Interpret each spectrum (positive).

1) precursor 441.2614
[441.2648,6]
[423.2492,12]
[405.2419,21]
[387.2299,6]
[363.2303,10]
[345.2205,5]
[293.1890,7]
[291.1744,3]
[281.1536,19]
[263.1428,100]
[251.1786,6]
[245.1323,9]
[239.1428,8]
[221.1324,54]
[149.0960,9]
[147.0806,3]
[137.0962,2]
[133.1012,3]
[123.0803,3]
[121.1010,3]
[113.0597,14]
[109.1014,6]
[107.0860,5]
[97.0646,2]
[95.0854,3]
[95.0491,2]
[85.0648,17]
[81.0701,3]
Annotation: Composition C27H37O5+; not identified further. Estimated probability 1.00. tR 5.5 min.
Assigned peaks: m/z 441.2648 C27H37O5+ precursor; m/z 405.2419 C27H33O3+ (loss of 2 H2O); m/z 363.2303 C25H31O2+ (loss of C2H6O3); m/z 345.2205 C25H29O+ (loss of C2H8O4); m/z 293.1890 C21H25O+ (loss of C6H12O4); m/z 281.1536 C19H21O2+ (loss of C8H16O3); m/z 263.1428 C19H19O+ (loss of C8H18O4); m/z 251.1786 C19H23+ (loss of C8H14O5); m/z 239.1428 C17H19O+; m/z 221.1324 C17H17+; m/z 149.0960 C10H13O+; m/z 113.0597 C6H9O2+; m/z 109.1014 C8H13+; m/z 107.0860 C8H11+; m/z 85.0648 C5H9O+

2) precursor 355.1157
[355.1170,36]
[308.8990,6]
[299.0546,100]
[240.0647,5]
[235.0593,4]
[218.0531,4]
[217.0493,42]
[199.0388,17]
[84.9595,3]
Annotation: Likely formula C20H18O6 ([M+H]+, ion C20H19O6+). Estimated probability 0.94. tR 5.7 min.
Assigned peaks: m/z 355.1170 C20H19O6+ precursor; m/z 299.0546 C16H11O6+ (loss of C4H8); m/z 235.0593 C12H11O5+ (loss of C8H8O); m/z 217.0493 C12H9O4+ (loss of C8H10O2); m/z 199.0388 C12H7O3+ (loss of C8H12O3)

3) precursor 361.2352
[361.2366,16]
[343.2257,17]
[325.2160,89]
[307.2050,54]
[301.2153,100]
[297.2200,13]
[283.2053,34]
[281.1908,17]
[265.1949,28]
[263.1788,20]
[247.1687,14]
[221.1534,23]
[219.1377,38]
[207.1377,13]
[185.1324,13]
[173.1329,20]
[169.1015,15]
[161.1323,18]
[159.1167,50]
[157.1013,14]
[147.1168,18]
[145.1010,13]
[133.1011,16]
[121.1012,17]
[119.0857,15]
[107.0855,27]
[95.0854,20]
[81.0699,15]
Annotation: Composition C22H33O4+; not identified further. Estimated probability 0.99. tR 5.2 min.
Assigned peaks: m/z 361.2366 C22H33O4+ precursor; m/z 343.2257 C22H31O3+ (loss of H2O); m/z 325.2160 C22H29O2+ (loss of 2 H2O); m/z 307.2050 C22H27O+ (loss of 3 H2O); m/z 301.2153 C20H29O2+ (loss of C2H4O2); m/z 297.2200 C21H29O+ (loss of CH2O2 + H2O); m/z 283.2053 C20H27O+ (loss of C2H6O3); m/z 281.1908 C20H25O+ (loss of C2H8O3); m/z 265.1949 C20H25+ (loss of C2H8O4); m/z 263.1788 C20H23+ (loss of C2H10O4); m/z 247.1687 C16H23O2+ (loss of C6H10O2); m/z 221.1534 C14H21O2+ (loss of C8H12O2); m/z 219.1377 C14H19O2+ (loss of C8H14O2); m/z 207.1377 C13H19O2+ (loss of C9H14O2); m/z 185.1324 C14H17+ (loss of C8H16O4); m/z 173.1329 C13H17+ (loss of C9H16O4); m/z 169.1015 C13H13+ (loss of C9H20O4); m/z 161.1323 C12H17+; m/z 159.1167 C12H15+; m/z 157.1013 C12H13+; m/z 147.1168 C11H15+; m/z 145.1010 C11H13+; m/z 133.1011 C10H13+; m/z 121.1012 C9H13+; m/z 119.0857 C9H11+; m/z 107.0855 C8H11+; m/z 95.0854 C7H11+; m/z 81.0699 C6H9+

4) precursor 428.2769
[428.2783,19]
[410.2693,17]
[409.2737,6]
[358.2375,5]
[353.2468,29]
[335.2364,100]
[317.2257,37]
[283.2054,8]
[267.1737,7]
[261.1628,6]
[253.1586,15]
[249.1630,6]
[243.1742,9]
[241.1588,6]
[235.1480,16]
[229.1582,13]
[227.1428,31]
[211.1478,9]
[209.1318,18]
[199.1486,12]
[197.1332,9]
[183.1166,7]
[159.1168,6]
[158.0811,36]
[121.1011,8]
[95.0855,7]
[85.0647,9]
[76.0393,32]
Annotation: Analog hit: glycocholic acid | CC(CCC(=O)NCC(=O)O)C1CCC2C3C(O)CC4CC(O)CCC4(C)C3CC(O)C12C | [M+H-2H2O]+ | delta -2.0157 | -H2. Ion formula C26H38NO4+. The formula is firmer than the structure. tR 5.0 min.
Assigned peaks: m/z 428.2783 C26H38NO4+ precursor; m/z 410.2693 C26H36NO3+ (loss of H2O); m/z 335.2364 C24H31O+ (loss of C2H7NO3); m/z 317.2257 C24H29+ (loss of C2H9NO4); m/z 243.1742 C17H23O+ (loss of C9H15NO3); m/z 241.1588 C17H21O+ (loss of C9H17NO3); m/z 235.1480 C18H19+ (loss of C8H19NO4); m/z 229.1582 C16H21O+ (loss of C10H17NO3); m/z 227.1428 C16H19O+; m/z 211.1478 C16H19+; m/z 209.1318 C16H17+; m/z 199.1486 C15H19+; m/z 197.1332 C15H17+; m/z 183.1166 C14H15+; m/z 159.1168 C12H15+; m/z 158.0811 C7H12NO3+; m/z 121.1011 C9H13+; m/z 95.0855 C7H11+; m/z 85.0647 C5H9O+; m/z 76.0393 C2H6NO2+

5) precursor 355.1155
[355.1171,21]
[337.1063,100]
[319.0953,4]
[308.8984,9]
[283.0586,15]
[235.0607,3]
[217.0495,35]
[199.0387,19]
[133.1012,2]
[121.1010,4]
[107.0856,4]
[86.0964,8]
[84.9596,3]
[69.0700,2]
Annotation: Likely formula C20H18O6 ([M+H]+, ion C20H19O6+). Estimated probability 0.91. tR 5.2 min.
Assigned peaks: m/z 355.1171 C20H19O6+ precursor; m/z 337.1063 C20H17O5+ (loss of H2O); m/z 319.0953 C20H15O4+ (loss of 2 H2O); m/z 217.0495 C12H9O4+ (loss of C8H10O2); m/z 199.0387 C12H7O3+ (loss of C8H12O3); m/z 121.1010 C9H13+; m/z 107.0856 C8H11+

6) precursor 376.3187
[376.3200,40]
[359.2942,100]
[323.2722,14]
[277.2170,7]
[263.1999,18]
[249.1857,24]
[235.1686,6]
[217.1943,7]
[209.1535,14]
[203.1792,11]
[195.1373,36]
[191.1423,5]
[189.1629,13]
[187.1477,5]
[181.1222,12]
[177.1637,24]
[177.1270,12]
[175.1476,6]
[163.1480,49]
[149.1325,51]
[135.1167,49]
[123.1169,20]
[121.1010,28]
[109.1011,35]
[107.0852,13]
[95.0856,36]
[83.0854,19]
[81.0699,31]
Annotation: Composition C24H42NO2+; not identified further. Likely class: Steroids and steroid derivatives. Estimated probability 1.00. tR 5.3 min.
Assigned peaks: m/z 376.3200 C24H42NO2+ precursor; m/z 359.2942 C24H39O2+ (loss of NH3); m/z 323.2722 C24H35+ (loss of 2 H2O + NH3); m/z 277.2170 C18H29O2+ (loss of C6H13N); m/z 263.1999 C17H27O2+ (loss of C7H15N); m/z 235.1686 C15H23O2+ (loss of C9H19N); m/z 217.1943 C16H25+ (loss of C8H17NO2); m/z 209.1535 C13H21O2+ (loss of C11H21N); m/z 203.1792 C15H23+ (loss of C9H19NO2); m/z 195.1373 C12H19O2+ (loss of C12H23N); m/z 191.1423 C13H19O+ (loss of C11H23NO); m/z 189.1629 C14H21+ (loss of C10H21NO2); m/z 187.1477 C14H19+ (loss of C10H23NO2); m/z 181.1222 C11H17O2+ (loss of C13H25N); m/z 177.1637 C13H21+ (loss of C11H21NO2); m/z 177.1270 C12H17O+ (loss of C12H25NO); m/z 175.1476 C13H19+; m/z 163.1480 C12H19+; m/z 149.1325 C11H17+; m/z 135.1167 C10H15+; m/z 123.1169 C9H15+; m/z 121.1010 C9H13+; m/z 109.1011 C8H13+; m/z 107.0852 C8H11+; m/z 95.0856 C7H11+; m/z 83.0854 C6H11+; m/z 81.0699 C6H9+

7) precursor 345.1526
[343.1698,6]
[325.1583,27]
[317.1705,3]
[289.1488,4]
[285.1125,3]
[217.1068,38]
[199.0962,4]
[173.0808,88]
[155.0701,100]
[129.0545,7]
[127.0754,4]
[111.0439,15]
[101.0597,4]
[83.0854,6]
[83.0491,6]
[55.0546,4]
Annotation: Composition C16H25O8+; not identified further. Estimated probability 0.99. tR 5.1 min.
Assigned peaks: m/z 217.1068 C10H17O5+ (loss of C6H8O3); m/z 173.0808 C8H13O4+ (loss of C8H12O4); m/z 155.0701 C8H11O3+ (loss of C8H14O5); m/z 129.0545 C6H9O3+; m/z 127.0754 C7H11O2+; m/z 111.0439 C6H7O2+; m/z 83.0854 C6H11+; m/z 83.0491 C5H7O+

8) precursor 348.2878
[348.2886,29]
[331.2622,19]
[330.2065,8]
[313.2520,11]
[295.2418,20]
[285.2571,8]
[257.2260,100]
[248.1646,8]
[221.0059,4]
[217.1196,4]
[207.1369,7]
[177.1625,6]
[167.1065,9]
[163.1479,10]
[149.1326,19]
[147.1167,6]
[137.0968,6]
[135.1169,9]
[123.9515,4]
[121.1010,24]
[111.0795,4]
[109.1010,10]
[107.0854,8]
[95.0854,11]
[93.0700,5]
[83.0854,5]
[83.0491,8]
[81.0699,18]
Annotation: Composition C22H38NO2+; not identified further. Likely class: Steroids and steroid derivatives. Estimated probability 1.00. tR 4.9 min.
Assigned peaks: m/z 348.2886 C22H38NO2+ precursor; m/z 331.2622 C22H35O2+ (loss of NH3); m/z 313.2520 C22H33O+ (loss of H2O + NH3); m/z 295.2418 C22H31+ (loss of 2 H2O + NH3); m/z 285.2571 C21H33+ (loss of CH5NO2); m/z 257.2260 C19H29+ (loss of C3H9NO2); m/z 248.1646 C15H22NO2+ (loss of C7H16); m/z 207.1369 C13H19O2+ (loss of C9H19N); m/z 167.1065 C10H15O2+ (loss of C12H23N); m/z 163.1479 C12H19+ (loss of C10H19NO2); m/z 149.1326 C11H17+ (loss of C11H21NO2); m/z 147.1167 C11H15+; m/z 137.0968 C9H13O+; m/z 135.1169 C10H15+; m/z 121.1010 C9H13+; m/z 111.0795 C7H11O+; m/z 109.1010 C8H13+; m/z 107.0854 C8H11+; m/z 95.0854 C7H11+; m/z 93.0700 C7H9+; m/z 83.0854 C6H11+; m/z 83.0491 C5H7O+; m/z 81.0699 C6H9+

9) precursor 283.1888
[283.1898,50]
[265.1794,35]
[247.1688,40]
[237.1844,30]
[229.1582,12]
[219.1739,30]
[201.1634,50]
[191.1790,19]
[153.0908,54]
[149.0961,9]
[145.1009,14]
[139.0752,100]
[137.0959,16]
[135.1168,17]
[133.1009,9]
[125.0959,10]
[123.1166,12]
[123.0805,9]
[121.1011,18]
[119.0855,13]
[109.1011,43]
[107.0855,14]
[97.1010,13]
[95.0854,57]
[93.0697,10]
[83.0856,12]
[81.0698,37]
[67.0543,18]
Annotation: Composition C16H27O4+; not identified further. Estimated probability 0.99. tR 5.2 min.
Assigned peaks: m/z 283.1898 C16H27O4+ precursor; m/z 265.1794 C16H25O3+ (loss of H2O); m/z 247.1688 C16H23O2+ (loss of 2 H2O); m/z 237.1844 C15H25O2+ (loss of CH2O2); m/z 229.1582 C16H21O+ (loss of 3 H2O); m/z 219.1739 C15H23O+ (loss of CH2O2 + H2O); m/z 201.1634 C15H21+ (loss of CH6O4); m/z 191.1790 C14H23+ (loss of C2H4O4); m/z 153.0908 C9H13O2+ (loss of C7H14O2); m/z 149.0961 C10H13O+ (loss of C6H14O3); m/z 145.1009 C11H13+ (loss of C5H14O4); m/z 139.0752 C8H11O2+ (loss of C8H16O2); m/z 137.0959 C9H13O+ (loss of C7H14O3); m/z 135.1168 C10H15+ (loss of C6H12O4); m/z 133.1009 C10H13+ (loss of C6H14O4); m/z 125.0959 C8H13O+ (loss of C8H14O3); m/z 123.1166 C9H15+ (loss of C7H12O4); m/z 123.0805 C8H11O+ (loss of C8H16O3); m/z 121.1011 C9H13+ (loss of C7H14O4); m/z 119.0855 C9H11+ (loss of C7H16O4); m/z 109.1011 C8H13+ (loss of C8H14O4); m/z 107.0855 C8H11+ (loss of C8H16O4); m/z 97.1010 C7H13+ (loss of C9H14O4); m/z 95.0854 C7H11+ (loss of C9H16O4); m/z 93.0697 C7H9+ (loss of C9H18O4); m/z 83.0856 C6H11+; m/z 81.0698 C6H9+; m/z 67.0543 C5H7+

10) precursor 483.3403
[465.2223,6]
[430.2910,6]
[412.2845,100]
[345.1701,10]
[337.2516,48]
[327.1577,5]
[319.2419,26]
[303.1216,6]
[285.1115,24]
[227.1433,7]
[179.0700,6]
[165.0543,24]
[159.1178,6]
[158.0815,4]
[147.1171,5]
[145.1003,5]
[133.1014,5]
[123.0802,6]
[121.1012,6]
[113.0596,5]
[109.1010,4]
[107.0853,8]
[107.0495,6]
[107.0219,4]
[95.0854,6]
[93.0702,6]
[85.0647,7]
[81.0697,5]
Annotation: glycocholic acid, CC(CCC(=O)NCC(=O)O)C1CCC2C3C(O)CC4CC(O)CCC4(C)C3CC(O)C12C or a close isomer (C26H43NO6, [M+NH4]+). Likely class: Steroids and steroid derivatives. Estimated probability 0.98. tR 5.0 min.
Assigned peaks: m/z 412.2845 C26H38NO3+ (loss of H9NO3); m/z 337.2516 C24H33O+ (loss of C2H14N2O5); m/z 319.2419 C24H31+ (loss of C2H16N2O6); m/z 227.1433 C16H19O+; m/z 179.0700 C10H11O3+; m/z 165.0543 C9H9O3+; m/z 158.0815 C7H12NO3+; m/z 147.1171 C11H15+; m/z 145.1003 C11H13+; m/z 133.1014 C10H13+; m/z 123.0802 C8H11O+; m/z 121.1012 C9H13+; m/z 113.0596 C6H9O2+; m/z 109.1010 C8H13+; m/z 107.0853 C8H11+; m/z 107.0495 C7H7O+; m/z 95.0854 C7H11+; m/z 93.0702 C7H9+; m/z 85.0647 C5H9O+; m/z 81.0697 C6H9+
Structure candidates for C26H43NO6 [M+NH4]+, most likely first: glycocholic acid, CC(CCC(=O)NCC(=O)O)C1CCC2C3C(O)CC4CC(O)CCC4(C)C3CC(O)C12C (46%); glycohyocholic acid, CC(CCC(=O)NCC(=O)O)C1CCC2C3C(O)C(O)C4CC(O)CCC4(C)C3CCC12C (5%); CC(CCC(=O)NCC(=O)O)C1CCC2C3CC(O)C4C(O)CCCC4(C)C3CC(O)C12C (5%); CC(CCC(=O)NCC(=O)O)C1CCC2C3CC(O)C4CC(O)CCC4(C)C3CC(O)C12C (4%); none of these (40%)

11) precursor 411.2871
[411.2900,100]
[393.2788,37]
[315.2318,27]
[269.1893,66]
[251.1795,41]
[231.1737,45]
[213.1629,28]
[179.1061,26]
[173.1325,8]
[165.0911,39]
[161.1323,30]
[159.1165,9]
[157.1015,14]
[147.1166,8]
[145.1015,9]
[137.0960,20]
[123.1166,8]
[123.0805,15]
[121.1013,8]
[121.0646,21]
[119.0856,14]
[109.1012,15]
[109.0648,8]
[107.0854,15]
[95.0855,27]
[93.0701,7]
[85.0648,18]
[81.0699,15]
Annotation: Ion formula probably C27H39O3+. Estimated probability 0.63. tR 5.8 min.
Assigned peaks: m/z 411.2900 C27H39O3+ precursor; m/z 393.2788 C27H37O2+ (loss of H2O); m/z 315.2318 C21H31O2+ (loss of C6H8O); m/z 269.1893 C19H25O+ (loss of C8H14O2); m/z 251.1795 C19H23+ (loss of C8H16O3); m/z 231.1737 C16H23O+ (loss of C11H16O2); m/z 213.1629 C16H21+ (loss of C11H18O3); m/z 179.1061 C11H15O2+; m/z 173.1325 C13H17+; m/z 165.0911 C10H13O2+; m/z 161.1323 C12H17+; m/z 159.1165 C12H15+; m/z 157.1015 C12H13+; m/z 147.1166 C11H15+; m/z 145.1015 C11H13+; m/z 137.0960 C9H13O+; m/z 123.1166 C9H15+; m/z 123.0805 C8H11O+; m/z 121.1013 C9H13+; m/z 121.0646 C8H9O+; m/z 119.0856 C9H11+; m/z 109.1012 C8H13+; m/z 109.0648 C7H9O+; m/z 107.0854 C8H11+; m/z 95.0855 C7H11+; m/z 93.0701 C7H9+; m/z 85.0648 C5H9O+; m/z 81.0699 C6H9+

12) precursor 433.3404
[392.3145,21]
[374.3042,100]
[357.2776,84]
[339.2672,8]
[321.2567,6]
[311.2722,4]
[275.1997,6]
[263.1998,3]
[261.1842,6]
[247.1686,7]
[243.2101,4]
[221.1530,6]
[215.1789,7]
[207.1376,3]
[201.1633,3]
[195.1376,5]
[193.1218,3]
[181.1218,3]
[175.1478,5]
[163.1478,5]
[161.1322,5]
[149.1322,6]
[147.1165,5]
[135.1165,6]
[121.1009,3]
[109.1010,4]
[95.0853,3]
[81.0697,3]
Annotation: Composition C26H45N2O3+; not identified further. This ion alone may not settle the call. Estimated probability 0.96. tR 4.9 min.
Assigned peaks: m/z 392.3145 C24H42NO3+ (loss of C2H3N); m/z 374.3042 C24H40NO2+ (loss of C2H5NO); m/z 357.2776 C24H37O2+ (loss of C2H8N2O); m/z 339.2672 C24H35O+ (loss of C2H10N2O2); m/z 321.2567 C24H33+ (loss of C2H12N2O3); m/z 275.1997 C18H27O2+ (loss of C8H18N2O); m/z 261.1842 C17H25O2+ (loss of C9H20N2O); m/z 247.1686 C16H23O2+ (loss of C10H22N2O); m/z 221.1530 C14H21O2+; m/z 215.1789 C16H23+; m/z 195.1376 C12H19O2+; m/z 175.1478 C13H19+; m/z 163.1478 C12H19+; m/z 161.1322 C12H17+; m/z 149.1322 C11H17+; m/z 147.1165 C11H15+; m/z 135.1165 C10H15+

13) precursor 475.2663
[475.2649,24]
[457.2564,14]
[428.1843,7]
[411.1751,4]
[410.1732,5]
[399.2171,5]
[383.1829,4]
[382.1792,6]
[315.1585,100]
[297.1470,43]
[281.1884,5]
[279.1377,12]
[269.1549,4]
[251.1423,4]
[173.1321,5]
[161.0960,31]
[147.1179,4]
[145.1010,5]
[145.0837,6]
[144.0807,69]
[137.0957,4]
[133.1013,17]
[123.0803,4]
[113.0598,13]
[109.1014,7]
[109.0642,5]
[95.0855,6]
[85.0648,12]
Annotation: Composition C27H39O7+; not identified further. Estimated probability 0.97. tR 5.1 min.
Assigned peaks: m/z 475.2649 C27H39O7+ precursor; m/z 457.2564 C27H37O6+ (loss of H2O); m/z 399.2171 C24H31O5+ (loss of C3H8O2); m/z 315.1585 C19H23O4+ (loss of C8H16O3); m/z 251.1423 C18H19O+; m/z 173.1321 C13H17+; m/z 161.0960 C11H13O+; m/z 145.1010 C11H13+; m/z 137.0957 C9H13O+; m/z 133.1013 C10H13+; m/z 123.0803 C8H11O+; m/z 113.0598 C6H9O2+; m/z 109.1014 C8H13+; m/z 109.0642 C7H9O+; m/z 95.0855 C7H11+; m/z 85.0648 C5H9O+

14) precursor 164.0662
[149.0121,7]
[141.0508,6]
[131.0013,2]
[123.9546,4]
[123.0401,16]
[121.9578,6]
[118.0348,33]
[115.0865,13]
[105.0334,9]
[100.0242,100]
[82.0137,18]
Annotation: No annotation. tR 5.5 min.

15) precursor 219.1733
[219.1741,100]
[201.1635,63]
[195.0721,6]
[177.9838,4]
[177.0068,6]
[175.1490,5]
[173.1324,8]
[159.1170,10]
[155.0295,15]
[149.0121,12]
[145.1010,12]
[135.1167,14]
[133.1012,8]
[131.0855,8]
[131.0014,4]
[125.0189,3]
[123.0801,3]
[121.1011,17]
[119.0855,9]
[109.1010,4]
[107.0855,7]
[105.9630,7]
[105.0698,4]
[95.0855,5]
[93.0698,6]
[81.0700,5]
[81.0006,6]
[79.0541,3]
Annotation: Composition C15H23O+; not identified further. Estimated probability 1.00. tR 5.2 min.
Assigned peaks: m/z 219.1741 C15H23O+ precursor; m/z 201.1635 C15H21+ (loss of H2O); m/z 175.1490 C13H19+ (loss of C2H4O); m/z 173.1324 C13H17+ (loss of C2H6O); m/z 159.1170 C12H15+ (loss of C3H8O); m/z 145.1010 C11H13+ (loss of C4H10O); m/z 135.1167 C10H15+ (loss of C5H8O); m/z 133.1012 C10H13+ (loss of C5H10O); m/z 131.0855 C10H11+ (loss of C5H12O); m/z 123.0801 C8H11O+ (loss of C7H12); m/z 121.1011 C9H13+ (loss of C6H10O); m/z 119.0855 C9H11+ (loss of C6H12O); m/z 109.1010 C8H13+ (loss of C7H10O); m/z 107.0855 C8H11+ (loss of C7H12O); m/z 105.0698 C8H9+ (loss of C7H14O); m/z 95.0855 C7H11+ (loss of C8H12O); m/z 93.0698 C7H9+ (loss of C8H14O); m/z 81.0700 C6H9+ (loss of C9H14O); m/z 79.0541 C6H7+ (loss of C9H16O)

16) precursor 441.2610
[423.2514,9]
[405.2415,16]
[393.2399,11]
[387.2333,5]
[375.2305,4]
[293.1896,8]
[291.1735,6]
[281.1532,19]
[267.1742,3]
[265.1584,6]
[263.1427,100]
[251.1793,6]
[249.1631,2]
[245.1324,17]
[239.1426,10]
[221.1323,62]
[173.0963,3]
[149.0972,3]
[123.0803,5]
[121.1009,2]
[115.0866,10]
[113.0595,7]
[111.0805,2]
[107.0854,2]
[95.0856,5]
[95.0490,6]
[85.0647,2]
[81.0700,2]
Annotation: Composition C27H37O5+; not identified further. Estimated probability 1.00. tR 5.1 min.
Assigned peaks: m/z 423.2514 C27H35O4+ (loss of H2O); m/z 405.2415 C27H33O3+ (loss of 2 H2O); m/z 375.2305 C26H31O2+ (loss of CH6O3); m/z 293.1896 C21H25O+ (loss of C6H12O4); m/z 291.1735 C21H23O+ (loss of C6H14O4); m/z 281.1532 C19H21O2+ (loss of C8H16O3); m/z 265.1584 C19H21O+ (loss of C8H16O4); m/z 263.1427 C19H19O+ (loss of C8H18O4); m/z 251.1793 C19H23+ (loss of C8H14O5); m/z 239.1426 C17H19O+; m/z 221.1323 C17H17+; m/z 123.0803 C8H11O+; m/z 113.0595 C6H9O2+; m/z 95.0856 C7H11+; m/z 95.0490 C6H7O+

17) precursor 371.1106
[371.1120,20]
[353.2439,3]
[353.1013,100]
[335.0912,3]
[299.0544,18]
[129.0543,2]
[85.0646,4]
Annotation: Composition C20H19O7+; not identified further. Estimated probability 1.00. tR 4.8 min.
Assigned peaks: m/z 371.1120 C20H19O7+ precursor; m/z 353.1013 C20H17O6+ (loss of H2O); m/z 299.0544 C16H11O6+ (loss of C4H8O); m/z 85.0646 C5H9O+

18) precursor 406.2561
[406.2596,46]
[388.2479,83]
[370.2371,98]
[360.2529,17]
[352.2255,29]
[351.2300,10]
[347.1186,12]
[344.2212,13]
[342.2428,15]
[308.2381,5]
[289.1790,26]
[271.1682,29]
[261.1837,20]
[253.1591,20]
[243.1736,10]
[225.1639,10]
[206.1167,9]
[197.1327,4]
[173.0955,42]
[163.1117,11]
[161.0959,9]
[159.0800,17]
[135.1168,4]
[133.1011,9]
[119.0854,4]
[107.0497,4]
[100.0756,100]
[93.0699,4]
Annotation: Composition C23H36NO5+; not identified further. Estimated probability 0.99. tR 5.0 min.
Assigned peaks: m/z 406.2596 C23H36NO5+ precursor; m/z 388.2479 C23H34NO4+ (loss of H2O); m/z 370.2371 C23H32NO3+ (loss of 2 H2O); m/z 360.2529 C22H34NO3+ (loss of CH2O2); m/z 352.2255 C23H30NO2+ (loss of 3 H2O); m/z 344.2212 C21H30NO3+ (loss of C2H6O2); m/z 342.2428 C22H32NO2+ (loss of CH2O2 + H2O); m/z 308.2381 C22H30N+ (loss of CH6O5); m/z 289.1790 C18H25O3+ (loss of C5H11NO2); m/z 271.1682 C18H23O2+ (loss of C5H13NO3); m/z 261.1837 C17H25O2+ (loss of C6H11NO3); m/z 243.1736 C17H23O+ (loss of C6H13NO4); m/z 225.1639 C17H21+ (loss of C6H15NO5); m/z 206.1167 C12H16NO2+; m/z 197.1327 C15H17+; m/z 173.0955 C12H13O+; m/z 163.1117 C11H15O+; m/z 161.0959 C11H13O+; m/z 159.0800 C11H11O+; m/z 133.1011 C10H13+; m/z 119.0854 C9H11+; m/z 100.0756 C5H10NO+

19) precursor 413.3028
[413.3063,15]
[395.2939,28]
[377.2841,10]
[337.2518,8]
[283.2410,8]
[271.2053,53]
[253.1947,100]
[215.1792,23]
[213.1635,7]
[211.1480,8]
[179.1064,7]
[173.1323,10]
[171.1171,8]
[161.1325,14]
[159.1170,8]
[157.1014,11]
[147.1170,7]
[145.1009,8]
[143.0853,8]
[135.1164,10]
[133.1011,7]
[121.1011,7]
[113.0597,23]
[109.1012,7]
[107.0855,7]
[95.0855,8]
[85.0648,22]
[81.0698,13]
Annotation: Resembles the [M+H-H2O]+ spectrum of diosgenin (CC1CCC2(OC1)OC1CC3C4CC=C5CC(O)CCC5(C)C4CCC3(C)C1C2C, m/z 397.3101); the precursor differs by +O. Ion formula C27H41O3+. The scaffold is a hypothesis. tR 5.4 min.
Assigned peaks: m/z 413.3063 C27H41O3+ precursor; m/z 395.2939 C27H39O2+ (loss of H2O); m/z 283.2410 C21H31+ (loss of C6H10O3); m/z 271.2053 C19H27O+ (loss of C8H14O2); m/z 253.1947 C19H25+ (loss of C8H16O3); m/z 215.1792 C16H23+ (loss of C11H18O3); m/z 213.1635 C16H21+; m/z 211.1480 C16H19+; m/z 179.1064 C11H15O2+; m/z 173.1323 C13H17+; m/z 171.1171 C13H15+; m/z 161.1325 C12H17+; m/z 159.1170 C12H15+; m/z 157.1014 C12H13+; m/z 147.1170 C11H15+; m/z 145.1009 C11H13+; m/z 143.0853 C11H11+; m/z 135.1164 C10H15+; m/z 133.1011 C10H13+; m/z 121.1011 C9H13+; m/z 109.1012 C8H13+; m/z 107.0855 C8H11+; m/z 95.0855 C7H11+; m/z 81.0698 C6H9+

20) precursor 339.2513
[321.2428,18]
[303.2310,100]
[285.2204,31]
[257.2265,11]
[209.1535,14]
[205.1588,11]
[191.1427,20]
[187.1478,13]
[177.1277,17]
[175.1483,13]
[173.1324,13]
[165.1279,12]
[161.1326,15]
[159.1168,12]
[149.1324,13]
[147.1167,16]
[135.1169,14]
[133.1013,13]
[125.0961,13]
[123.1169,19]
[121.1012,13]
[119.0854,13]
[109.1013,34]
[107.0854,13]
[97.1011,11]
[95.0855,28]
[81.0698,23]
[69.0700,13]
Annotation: Composition C20H35O4+; not identified further. Estimated probability 1.00. tR 4.7 min.
Assigned peaks: m/z 321.2428 C20H33O3+ (loss of H2O); m/z 303.2310 C20H31O2+ (loss of 2 H2O); m/z 285.2204 C20H29O+ (loss of 3 H2O); m/z 257.2265 C19H29+ (loss of CH6O4); m/z 209.1535 C13H21O2+ (loss of C7H14O2); m/z 205.1588 C14H21O+ (loss of C6H14O3); m/z 191.1427 C13H19O+ (loss of C7H16O3); m/z 177.1277 C12H17O+ (loss of C8H18O3); m/z 175.1483 C13H19+ (loss of C7H16O4); m/z 173.1324 C13H17+ (loss of C7H18O4); m/z 165.1279 C11H17O+ (loss of C9H18O3); m/z 161.1326 C12H17+ (loss of C8H18O4); m/z 159.1168 C12H15+ (loss of C8H20O4); m/z 149.1324 C11H17+ (loss of C9H18O4); m/z 147.1167 C11H15+ (loss of C9H20O4); m/z 135.1169 C10H15+; m/z 133.1013 C10H13+; m/z 125.0961 C8H13O+; m/z 123.1169 C9H15+; m/z 121.1012 C9H13+; m/z 119.0854 C9H11+; m/z 109.1013 C8H13+; m/z 107.0854 C8H11+; m/z 97.1011 C7H13+; m/z 95.0855 C7H11+; m/z 81.0698 C6H9+; m/z 69.0700 C5H9+

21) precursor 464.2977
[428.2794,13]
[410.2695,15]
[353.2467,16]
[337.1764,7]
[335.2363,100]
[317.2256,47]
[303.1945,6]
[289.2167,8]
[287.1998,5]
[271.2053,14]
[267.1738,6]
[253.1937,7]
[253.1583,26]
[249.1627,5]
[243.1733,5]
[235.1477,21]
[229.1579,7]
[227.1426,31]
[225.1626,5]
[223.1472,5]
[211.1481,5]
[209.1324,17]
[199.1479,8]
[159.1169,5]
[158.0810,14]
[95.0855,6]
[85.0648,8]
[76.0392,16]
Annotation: Likely formula C26H41NO6 ([M+H]+, ion C26H42NO6+). Likely class: Steroids and steroid derivatives. Estimated probability 0.94. tR 5.0 min.
Assigned peaks: m/z 428.2794 C26H38NO4+ (loss of 2 H2O); m/z 410.2695 C26H36NO3+ (loss of 3 H2O); m/z 353.2467 C24H33O2+ (loss of C2H9NO4); m/z 335.2363 C24H31O+ (loss of C2H11NO5); m/z 317.2256 C24H29+ (loss of C2H13NO6); m/z 303.1945 C19H27O3+ (loss of C7H15NO3); m/z 289.2167 C19H29O2+ (loss of C7H13NO4); m/z 287.1998 C19H27O2+ (loss of C7H15NO4); m/z 271.2053 C19H27O+ (loss of C7H15NO5); m/z 253.1583 C18H21O+; m/z 249.1627 C19H21+; m/z 243.1733 C17H23O+; m/z 235.1477 C18H19+; m/z 229.1579 C16H21O+; m/z 227.1426 C16H19O+; m/z 223.1472 C17H19+; m/z 211.1481 C16H19+; m/z 209.1324 C16H17+; m/z 199.1479 C15H19+; m/z 159.1169 C12H15+; m/z 158.0810 C7H12NO3+; m/z 95.0855 C7H11+; m/z 85.0648 C5H9O+; m/z 76.0392 C2H6NO2+
Structure candidates for C26H41NO6 [M+H]+, most likely first: 7-oxo-glycodeoxycholate, CC(CCC(=O)NCC(=O)O)C1CCC2C3C(=O)CC4CC(O)CCC4(C)C3CC(O)C12C (50%); none of these (50%)

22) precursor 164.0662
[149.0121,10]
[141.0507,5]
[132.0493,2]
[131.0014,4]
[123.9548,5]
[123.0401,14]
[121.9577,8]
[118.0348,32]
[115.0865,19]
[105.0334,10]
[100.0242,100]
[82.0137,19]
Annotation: Unassigned. tR 4.8 min.

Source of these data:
Species: Ovis aries
Acquired on: Q Exactive
Run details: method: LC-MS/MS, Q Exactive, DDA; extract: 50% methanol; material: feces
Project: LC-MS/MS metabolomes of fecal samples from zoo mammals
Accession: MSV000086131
